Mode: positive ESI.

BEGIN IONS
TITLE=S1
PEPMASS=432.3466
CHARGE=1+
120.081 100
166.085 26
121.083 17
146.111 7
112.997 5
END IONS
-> Composition C27H46NO3+; not identified further. Observed at 550 s.
Peaks:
- 120.081 C8H10N+

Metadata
Organism: Mus musculus
Acquired on: maXis
Preparation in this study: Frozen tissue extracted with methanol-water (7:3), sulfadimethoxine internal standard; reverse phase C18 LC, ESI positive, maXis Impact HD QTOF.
Extract: methanol-water (7:3)
Health: healthy
Treatment: gavage of Taurocholic acid
Material: jejunum
Background: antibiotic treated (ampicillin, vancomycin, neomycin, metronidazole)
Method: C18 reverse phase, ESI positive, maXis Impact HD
Title: Antibiotic Mice All Tissue
Keywords: Antibiotics, Bile Acids, Mice tissue
Accession: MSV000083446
